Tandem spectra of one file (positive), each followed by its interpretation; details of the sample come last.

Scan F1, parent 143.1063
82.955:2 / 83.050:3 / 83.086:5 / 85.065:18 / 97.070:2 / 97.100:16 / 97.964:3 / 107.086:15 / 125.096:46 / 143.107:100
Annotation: The ion is C8H15O2+. (p = 1.00). RT = 56 s.
Peak formulas, by exact mass: 83.050 C5H7O+; 83.086 C6H11+; 85.065 C5H9O+; 97.100 C7H13+; 107.086 C8H11+; 125.096 C8H13O+; 143.107 C8H15O2+ (precursor)

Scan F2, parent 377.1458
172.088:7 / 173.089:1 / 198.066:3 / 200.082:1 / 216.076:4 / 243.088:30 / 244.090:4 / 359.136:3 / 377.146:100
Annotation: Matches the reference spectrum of Riboflavin. Formula C17H20N4O6, ion [M+H]+, structure Cc1cc2nc3c(=O)[nH]c(=O)nc-3n(CC(O)C(O)C(O)CO)c2cc1C. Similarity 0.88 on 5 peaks. RT = 138 s.
Peak formulas, by exact mass: 172.088 C12H12O+•; 198.066 C11H8N3O+; 200.082 C11H10N3O+; 243.088 C12H11N4O2+; 359.136 C17H19N4O5+; 377.146 C17H21N4O6+ (precursor)

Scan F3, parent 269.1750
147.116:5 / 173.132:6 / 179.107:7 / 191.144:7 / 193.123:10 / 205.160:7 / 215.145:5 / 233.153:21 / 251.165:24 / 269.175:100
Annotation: Level 3: related to the [M+H]+ ion of 14-Hydroxy-Parthenolide, C=C1C(=O)OC2C1CCC(CO)=CCCC1(C)OC21, with +H4 (+4.0313 Da). 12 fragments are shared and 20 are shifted. Likely C15H24O4, observed as [M+H]+. Probably four more hydrogens; the site is not known. The link is tentative. RT = 133 s.
Peak formulas, by exact mass: 147.116 C11H15+; 173.132 C13H17+; 193.123 C12H17O2+; 233.153 C15H21O2+; 251.165 C15H23O3+; 269.175 C15H25O4+ (precursor)

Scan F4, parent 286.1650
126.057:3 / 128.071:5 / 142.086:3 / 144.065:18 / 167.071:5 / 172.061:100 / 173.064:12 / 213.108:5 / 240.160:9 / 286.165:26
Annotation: Ion C14H24NO5+, likely [M+H]+ of C14H23NO5; structure open. Class: Carboxylic acids and derivatives. (p = 0.96). RT = 138 s.
Peak formulas, by exact mass: 128.071 C6H10NO2+; 144.065 C6H10NO3+; 167.071 C9H11O3+; 172.061 C7H10NO4+; 240.160 C13H22NO3+; 286.165 C14H24NO5+ (precursor)

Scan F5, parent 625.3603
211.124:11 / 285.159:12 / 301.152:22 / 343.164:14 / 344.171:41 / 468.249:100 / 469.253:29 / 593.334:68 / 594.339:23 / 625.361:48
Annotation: Ion C34H49N4O7+, likely [M+H]+ of C34H48N4O7; structure open. (p = 0.90). RT = 215 s.
Peak formulas, by exact mass: 285.159 C17H21N2O2+; 301.152 C14H23NO6+•; 343.164 C19H23N2O4+; 344.171 C16H26NO7+; 468.249 C26H34N3O5+; 593.334 C33H45N4O6+; 625.361 C34H49N4O7+ (precursor)

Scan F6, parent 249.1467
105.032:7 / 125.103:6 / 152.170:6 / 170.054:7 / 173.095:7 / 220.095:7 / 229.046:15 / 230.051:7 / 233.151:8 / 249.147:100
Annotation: Unknown. RT = 202 s

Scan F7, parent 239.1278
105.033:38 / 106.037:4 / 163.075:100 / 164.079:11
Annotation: Ion C13H19O4+, likely [M+H]+ of C13H18O4; structure open. (p = 1.00). RT = 233 s.
Peak formulas, by exact mass: 105.033 C7H5O+; 163.075 C10H11O2+
Possible structures for C13H18O4 [M+H]+ (probability): 1-(2-hydroxypropoxy)propan-2-yl benzoate, CC(O)COCC(C)OC(=O)c1ccccc1 0.19; 1-(1-hydroxypropan-2-yloxy)propan-2-yl benzoate, CC(CO)OCC(C)OC(=O)c1ccccc1 0.09; 2-(2-hydroxypropoxy)propyl benzoate, CC(O)COC(C)COC(=O)c1ccccc1 0.08; 3-(3-hydroxypropoxy)propyl benzoate, O=C(OCCCOCCCO)c1ccccc1 0.06; 2-(1-hydroxypropan-2-yloxy)propyl benzoate, CC(CO)OC(C)COC(=O)c1ccccc1 0.04; other 0.54

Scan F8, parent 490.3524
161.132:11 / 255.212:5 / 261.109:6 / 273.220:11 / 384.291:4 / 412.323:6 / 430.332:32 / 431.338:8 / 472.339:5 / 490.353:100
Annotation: Ion C29H48NO5+, likely [M+H]+ of C29H47NO5; structure open. Class: Steroids and steroid derivatives. (p = 0.90). RT = 237 s.
Peak formulas, by exact mass: 161.132 C12H17+; 273.220 C19H29O+; 384.291 C25H38NO2+; 430.332 C27H44NO3+; 490.353 C29H48NO5+ (precursor)

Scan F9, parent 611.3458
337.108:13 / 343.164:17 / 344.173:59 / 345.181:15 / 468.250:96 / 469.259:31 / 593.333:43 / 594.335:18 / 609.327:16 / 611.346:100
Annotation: Ion C33H47N4O7+, likely [M+H]+ of C33H46N4O7; structure open. (p = 0.92). RT = 201 s.
Peak formulas, by exact mass: 337.108 C20H17O5+; 343.164 C19H23N2O4+; 344.173 C19H24N2O4+•; 345.181 C19H25N2O4+; 469.259 C28H37O6+; 593.333 C33H45N4O6+; 611.346 C33H47N4O7+ (precursor)

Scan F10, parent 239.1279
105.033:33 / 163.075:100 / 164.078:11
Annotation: Ion C13H19O4+, likely [M+H]+ of C13H18O4; structure open. (p = 1.00). RT = 228 s.
Peak formulas, by exact mass: 105.033 C7H5O+; 163.075 C10H11O2+
Possible structures for C13H18O4 [M+H]+ (probability): 1-(2-hydroxypropoxy)propan-2-yl benzoate, CC(O)COCC(C)OC(=O)c1ccccc1 0.30; 3-(3-hydroxypropoxy)propyl benzoate, O=C(OCCCOCCCO)c1ccccc1 0.12; 2-(2-hydroxypropoxy)propyl benzoate, CC(O)COC(C)COC(=O)c1ccccc1 0.06; 1-(1-hydroxypropan-2-yloxy)propan-2-yl benzoate, CC(CO)OCC(C)OC(=O)c1ccccc1 0.06; 2-(1-hydroxypropan-2-yloxy)propyl benzoate, CC(CO)OC(C)COC(=O)c1ccccc1 0.03; other 0.43

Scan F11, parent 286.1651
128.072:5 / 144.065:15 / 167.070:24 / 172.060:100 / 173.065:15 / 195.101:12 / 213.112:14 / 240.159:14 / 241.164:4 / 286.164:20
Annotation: Ion C14H24NO5+, likely [M+H]+ of C14H23NO5; structure open. Class: Carboxylic acids and derivatives. (p = 0.91). RT = 139 s.
Peak formulas, by exact mass: 144.065 C6H10NO3+; 167.070 C9H11O3+; 172.060 C7H10NO4+; 195.101 C11H15O3+; 213.112 C11H17O4+; 240.159 C13H22NO3+; 286.164 C14H24NO5+ (precursor)

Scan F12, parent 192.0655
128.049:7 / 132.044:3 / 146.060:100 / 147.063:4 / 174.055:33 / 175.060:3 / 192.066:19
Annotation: The ion is C10H10NO3+. (p = 1.00). RT = 130 s.
Peak formulas, by exact mass: 128.049 C9H6N+; 146.060 C9H8NO+; 174.055 C10H8NO2+; 192.066 C10H10NO3+ (precursor)

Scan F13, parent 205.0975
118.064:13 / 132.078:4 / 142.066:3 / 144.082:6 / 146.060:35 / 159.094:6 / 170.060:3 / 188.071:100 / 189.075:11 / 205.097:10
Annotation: C11H12N2O2, seen as [M+H]+. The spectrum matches Tryptophan, c1[nH]c2ccccc2c1CC(N)C(=O)O (MSI level 2). Could also be O=C(O)CNCc1c[nH]c2ccccc12. RT = 54 s.
Peak formulas, by exact mass: 118.064 C8H8N+; 142.066 C10H8N+; 146.060 C9H8NO+; 170.060 C11H8NO+; 188.071 C11H10NO2+; 205.097 C11H13N2O2+ (precursor)

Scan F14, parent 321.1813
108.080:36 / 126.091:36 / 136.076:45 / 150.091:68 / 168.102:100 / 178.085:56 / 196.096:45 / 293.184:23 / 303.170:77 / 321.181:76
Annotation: The ion is C17H25N2O4+. (p = 1.00). RT = 199 s.
Peak formulas, by exact mass: 108.080 C7H10N+; 126.091 C7H12NO+; 136.076 C8H10NO+; 150.091 C9H12NO+; 168.102 C9H14NO2+; 196.096 C10H14NO3+; 293.184 C16H25N2O3+; 303.170 C17H23N2O3+; 321.181 C17H25N2O4+ (precursor)

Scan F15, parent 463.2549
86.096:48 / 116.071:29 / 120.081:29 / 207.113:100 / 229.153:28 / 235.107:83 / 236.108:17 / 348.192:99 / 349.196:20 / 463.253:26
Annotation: Ion C23H35N4O6+, likely [M+H]+ of C23H34N4O6; structure open. (p = 0.94). RT = 192 s.
Peak formulas, by exact mass: 86.096 C5H12N+; 116.071 C5H10NO2+; 120.081 C8H10N+; 207.113 C11H15N2O2+; 229.153 C11H21N2O3+; 235.107 C12H15N2O3+; 348.192 C18H26N3O4+; 463.253 C23H35N4O6+ (precursor)
Possible structures for C23H34N4O6 [M+H]+ (probability): CCC(C)C(NC(=O)C(Cc1ccccc1)NC(=O)C(N)CO)C(=O)N1CCCC1C(=O)O (in silico) 0.07; CC(C)CC(NC(=O)C(Cc1ccccc1)NC(=O)C(N)CO)C(=O)N1CCCC1C(=O)O (in silico) 0.07; other 0.86

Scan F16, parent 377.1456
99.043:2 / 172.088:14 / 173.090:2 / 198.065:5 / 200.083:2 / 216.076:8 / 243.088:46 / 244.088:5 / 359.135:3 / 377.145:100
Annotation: Formula C17H20N4O6, ion [M+H]+. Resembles Riboflavin (Cc1cc2nc3c(=O)[nH]c(=O)nc-3n(CC(O)C(O)C(O)CO)c2cc1C) but not peak for peak; possibly an isomer. RT = 136 s.
Peak formulas, by exact mass: 99.043 C5H7O2+; 172.088 C10H10N3+; 198.065 C11H8N3O+; 216.076 C11H10N3O2+; 243.088 C12H11N4O2+; 377.145 C17H21N4O6+ (precursor)

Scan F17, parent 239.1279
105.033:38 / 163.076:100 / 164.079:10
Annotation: Ion C13H19O4+, likely [M+H]+ of C13H18O4; structure open. Class: Benzene and substituted derivatives. (p = 1.00). RT = 229 s.
Peak formulas, by exact mass: 105.033 C7H5O+; 163.076 C10H11O2+
Possible structures for C13H18O4 [M+H]+ (probability): 1-(2-hydroxypropoxy)propan-2-yl benzoate, CC(O)COCC(C)OC(=O)c1ccccc1 0.30; 3-(3-hydroxypropoxy)propyl benzoate, O=C(OCCCOCCCO)c1ccccc1 0.12; 2-(2-hydroxypropoxy)propyl benzoate, CC(O)COC(C)COC(=O)c1ccccc1 0.06; 1-(1-hydroxypropan-2-yloxy)propan-2-yl benzoate, CC(CO)OCC(C)OC(=O)c1ccccc1 0.06; 2-(1-hydroxypropan-2-yloxy)propyl benzoate, CC(CO)OC(C)COC(=O)c1ccccc1 0.03; other 0.43

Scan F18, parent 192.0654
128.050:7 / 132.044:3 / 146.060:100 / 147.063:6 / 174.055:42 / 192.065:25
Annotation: The ion is C10H10NO3+. (p = 1.00). RT = 131 s.
Peak formulas, by exact mass: 128.050 C9H6N+; 146.060 C9H8NO+; 174.055 C10H8NO2+; 192.065 C10H10NO3+ (precursor)

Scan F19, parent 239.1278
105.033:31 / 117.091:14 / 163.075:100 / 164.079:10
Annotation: Ion C13H19O4+, likely [M+H]+ of C13H18O4; structure open. (p = 1.00). RT = 239 s.
Peak formulas, by exact mass: 105.033 C7H5O+; 117.091 C6H13O2+; 163.075 C10H11O2+
Possible structures for C13H18O4 [M+H]+ (probability): 1-(2-hydroxypropoxy)propan-2-yl benzoate, CC(O)COCC(C)OC(=O)c1ccccc1 0.30; 3-(3-hydroxypropoxy)propyl benzoate, O=C(OCCCOCCCO)c1ccccc1 0.12; 2-(2-hydroxypropoxy)propyl benzoate, CC(O)COC(C)COC(=O)c1ccccc1 0.06; 1-(1-hydroxypropan-2-yloxy)propan-2-yl benzoate, CC(CO)OCC(C)OC(=O)c1ccccc1 0.06; 2-(1-hydroxypropan-2-yloxy)propyl benzoate, CC(CO)OC(C)COC(=O)c1ccccc1 0.03; other 0.43

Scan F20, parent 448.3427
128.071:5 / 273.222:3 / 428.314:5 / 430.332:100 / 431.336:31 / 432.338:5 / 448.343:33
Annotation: The ion is C27H46NO4+. Class: Steroids and steroid derivatives. (p = 1.00). RT = 207 s.
Peak formulas, by exact mass: 128.071 C6H10NO2+; 430.332 C27H44NO3+; 448.343 C27H46NO4+ (precursor)

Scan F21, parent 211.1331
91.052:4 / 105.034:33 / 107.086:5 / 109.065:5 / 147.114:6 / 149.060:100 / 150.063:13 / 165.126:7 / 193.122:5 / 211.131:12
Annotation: Ion C12H19O3+, likely [M+H]+ of C12H18O3; structure open. (p = 0.92). RT = 220 s.
Peak formulas, by exact mass: 105.034 C7H5O+; 107.086 C8H11+; 109.065 C7H9O+; 149.060 C9H9O2+; 193.122 C12H17O2+; 211.131 C12H19O3+ (precursor)

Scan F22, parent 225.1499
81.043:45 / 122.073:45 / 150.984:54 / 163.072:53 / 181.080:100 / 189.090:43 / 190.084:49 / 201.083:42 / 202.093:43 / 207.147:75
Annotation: Not annotated. RT = 135 s

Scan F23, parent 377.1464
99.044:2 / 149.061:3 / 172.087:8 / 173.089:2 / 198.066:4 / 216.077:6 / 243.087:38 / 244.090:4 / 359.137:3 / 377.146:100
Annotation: Formula C17H20N4O6, ion [M+H]+. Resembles Riboflavin (Cc1cc2nc3c(=O)[nH]c(=O)nc-3n(CC(O)C(O)C(O)CO)c2cc1C) but not peak for peak; possibly an isomer. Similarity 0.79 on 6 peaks. RT = 139 s.
Peak formulas, by exact mass: 99.044 C5H7O2+; 172.087 C10H10N3+; 198.066 C11H8N3O+; 377.146 C17H21N4O6+ (precursor)

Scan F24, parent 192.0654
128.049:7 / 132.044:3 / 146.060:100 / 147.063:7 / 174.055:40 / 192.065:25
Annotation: The ion is C10H10NO3+. (p = 1.00). RT = 131 s.
Peak formulas, by exact mass: 128.049 C9H6N+; 146.060 C9H8NO+; 174.055 C10H8NO2+; 192.065 C10H10NO3+ (precursor)

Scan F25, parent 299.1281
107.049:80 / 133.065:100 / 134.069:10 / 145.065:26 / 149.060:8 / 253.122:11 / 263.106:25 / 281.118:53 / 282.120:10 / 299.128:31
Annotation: Neutral formula C18H18O4 ([M+H]+); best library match Enterolactone, SMILES O=C1OCC(Cc2cccc(O)c2)C1Cc1cccc(O)c1. Isomers are not excluded. RT = 229 s.
Peak formulas, by exact mass: 107.049 C7H7O+; 133.065 C9H9O+; 145.065 C10H9O+; 149.060 C9H9O2+; 253.122 C17H17O2+; 263.106 C18H15O2+; 299.128 C18H19O4+ (precursor)

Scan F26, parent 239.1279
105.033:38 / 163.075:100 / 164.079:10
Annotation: Ion C13H19O4+, likely [M+H]+ of C13H18O4; structure open. Class: Benzene and substituted derivatives. (p = 1.00). RT = 234 s.
Peak formulas, by exact mass: 105.033 C7H5O+; 163.075 C10H11O2+
Possible structures for C13H18O4 [M+H]+ (probability): 1-(2-hydroxypropoxy)propan-2-yl benzoate, CC(O)COCC(C)OC(=O)c1ccccc1 0.30; 3-(3-hydroxypropoxy)propyl benzoate, O=C(OCCCOCCCO)c1ccccc1 0.12; 2-(2-hydroxypropoxy)propyl benzoate, CC(O)COC(C)COC(=O)c1ccccc1 0.06; 1-(1-hydroxypropan-2-yloxy)propan-2-yl benzoate, CC(CO)OCC(C)OC(=O)c1ccccc1 0.06; 2-(1-hydroxypropan-2-yloxy)propyl benzoate, CC(CO)OC(C)COC(=O)c1ccccc1 0.03; other 0.43

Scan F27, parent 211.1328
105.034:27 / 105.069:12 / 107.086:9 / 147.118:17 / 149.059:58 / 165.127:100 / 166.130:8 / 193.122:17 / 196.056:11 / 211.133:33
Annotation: The ion is C12H19O3+. (p = 0.99). RT = 230 s.
Peak formulas, by exact mass: 105.034 C7H5O+; 105.069 C8H9+; 107.086 C8H11+; 149.059 C9H9O2+; 165.127 C11H17O+; 193.122 C12H17O2+; 211.133 C12H19O3+ (precursor)

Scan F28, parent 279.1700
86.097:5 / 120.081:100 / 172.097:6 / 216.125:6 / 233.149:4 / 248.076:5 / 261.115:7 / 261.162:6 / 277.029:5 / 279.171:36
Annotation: Ion C15H23N2O3+, likely [M+H]+ of C15H22N2O3; structure open. Class: Carboxylic acids and derivatives. (p = 0.94). RT = 149 s.
Peak formulas, by exact mass: 86.097 C5H12N+; 120.081 C8H10N+; 172.097 C8H14NO3+; 279.171 C15H23N2O3+ (precursor)

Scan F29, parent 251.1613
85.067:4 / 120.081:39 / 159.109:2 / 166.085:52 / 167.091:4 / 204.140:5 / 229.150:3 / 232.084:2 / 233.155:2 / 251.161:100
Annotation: Unknown. RT = 224 s

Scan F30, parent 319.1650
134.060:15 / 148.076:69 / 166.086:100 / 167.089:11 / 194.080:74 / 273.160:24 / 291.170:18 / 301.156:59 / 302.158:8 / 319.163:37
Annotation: Ion C17H23N2O4+, likely [M+H]+ of C17H22N2O4; structure open. (p = 0.96). RT = 192 s.
Peak formulas, by exact mass: 134.060 C8H8NO+; 148.076 C9H10NO+; 166.086 C9H12NO2+; 194.080 C10H12NO3+; 273.160 C16H21N2O2+; 291.170 C16H23N2O3+; 301.156 C17H21N2O3+; 319.163 C17H23N2O4+ (precursor)

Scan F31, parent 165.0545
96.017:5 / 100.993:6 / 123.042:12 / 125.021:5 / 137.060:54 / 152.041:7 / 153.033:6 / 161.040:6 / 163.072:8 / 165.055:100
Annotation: The ion is C9H9O3+. (p = 0.99). RT = 68 s.
Peak formulas, by exact mass: 137.060 C8H9O2+; 165.055 C9H9O3+ (precursor)

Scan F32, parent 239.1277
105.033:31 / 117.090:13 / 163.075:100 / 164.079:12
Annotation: Ion C13H19O4+, likely [M+H]+ of C13H18O4; structure open. Class: Benzene and substituted derivatives. (p = 1.00). RT = 238 s.
Peak formulas, by exact mass: 105.033 C7H5O+; 117.090 C6H13O2+; 163.075 C10H11O2+
Possible structures for C13H18O4 [M+H]+ (probability): 1-(2-hydroxypropoxy)propan-2-yl benzoate, CC(O)COCC(C)OC(=O)c1ccccc1 0.30; 3-(3-hydroxypropoxy)propyl benzoate, O=C(OCCCOCCCO)c1ccccc1 0.12; 2-(2-hydroxypropoxy)propyl benzoate, CC(O)COC(C)COC(=O)c1ccccc1 0.06; 1-(1-hydroxypropan-2-yloxy)propan-2-yl benzoate, CC(CO)OCC(C)OC(=O)c1ccccc1 0.06; 2-(1-hydroxypropan-2-yloxy)propyl benzoate, CC(CO)OC(C)COC(=O)c1ccccc1 0.03; other 0.43

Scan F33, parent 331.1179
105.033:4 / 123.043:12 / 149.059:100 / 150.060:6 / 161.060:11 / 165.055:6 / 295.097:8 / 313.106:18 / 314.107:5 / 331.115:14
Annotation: Ion C18H19O6+, likely [M+H]+ of C18H18O6; structure open. (p = 0.97). RT = 162 s.
Peak formulas, by exact mass: 123.043 C7H7O2+; 149.059 C9H9O2+; 161.060 C10H9O2+; 165.055 C9H9O3+; 295.097 C18H15O4+; 313.106 C18H17O5+; 331.115 C18H19O6+ (precursor)
Possible structures for C18H18O6 [M+H]+ (probability): 3,4-bis[(3,4-dihydroxyphenyl)methyl]oxolan-2-one, O=C1OCC(Cc2ccc(O)c(O)c2)C1Cc1ccc(O)c(O)c1 0.13; O=C1OCC(Cc2cc(O)cc(O)c2)C1Cc1cc(O)cc(O)c1 (in silico) 0.06; other 0.81

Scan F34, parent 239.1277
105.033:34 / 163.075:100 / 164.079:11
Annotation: Ion C13H19O4+, likely [M+H]+ of C13H18O4; structure open. (p = 1.00). RT = 234 s.
Peak formulas, by exact mass: 105.033 C7H5O+; 163.075 C10H11O2+
Possible structures for C13H18O4 [M+H]+ (probability): 1-(2-hydroxypropoxy)propan-2-yl benzoate, CC(O)COCC(C)OC(=O)c1ccccc1 0.30; 3-(3-hydroxypropoxy)propyl benzoate, O=C(OCCCOCCCO)c1ccccc1 0.12; 2-(2-hydroxypropoxy)propyl benzoate, CC(O)COC(C)COC(=O)c1ccccc1 0.06; 1-(1-hydroxypropan-2-yloxy)propan-2-yl benzoate, CC(CO)OCC(C)OC(=O)c1ccccc1 0.06; 2-(1-hydroxypropan-2-yloxy)propyl benzoate, CC(CO)OC(C)COC(=O)c1ccccc1 0.03; other 0.43

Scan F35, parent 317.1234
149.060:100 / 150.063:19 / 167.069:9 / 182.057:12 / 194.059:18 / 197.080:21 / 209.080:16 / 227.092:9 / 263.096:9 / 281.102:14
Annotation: The ion is C14H21O8+. Possibly formed in the source. (p = 0.98). RT = 124 s.
Peak formulas, by exact mass: 149.060 C9H9O2+; 167.069 C9H11O3+; 182.057 C9H10O4+•; 197.080 C10H13O4+; 209.080 C11H13O4+; 227.092 C11H15O5+; 281.102 C14H17O6+

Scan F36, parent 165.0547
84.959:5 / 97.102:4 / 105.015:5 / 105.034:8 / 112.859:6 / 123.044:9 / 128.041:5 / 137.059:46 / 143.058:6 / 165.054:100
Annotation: The ion is C9H9O3+. (p = 0.99). RT = 69 s.
Peak formulas, by exact mass: 105.034 C7H5O+; 123.044 C7H7O2+; 137.059 C8H9O2+; 165.054 C9H9O3+ (precursor)

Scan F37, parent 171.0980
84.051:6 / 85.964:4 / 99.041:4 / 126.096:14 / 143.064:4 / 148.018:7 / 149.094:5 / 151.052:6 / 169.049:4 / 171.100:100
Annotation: No annotation. RT = 108 s

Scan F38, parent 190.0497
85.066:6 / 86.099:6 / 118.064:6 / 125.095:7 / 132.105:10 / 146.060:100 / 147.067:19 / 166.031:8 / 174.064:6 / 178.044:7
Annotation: Ion C10H8NO3+, likely [M+H]+ of C10H7NO3; structure open. (p = 0.93). RT = 43 s.
Peak formulas, by exact mass: 118.064 C8H8N+; 146.060 C9H8NO+

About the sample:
Organism: Homo sapiens
MS platform: maXis
Sample: material: feces
Title: Danone fermentation study
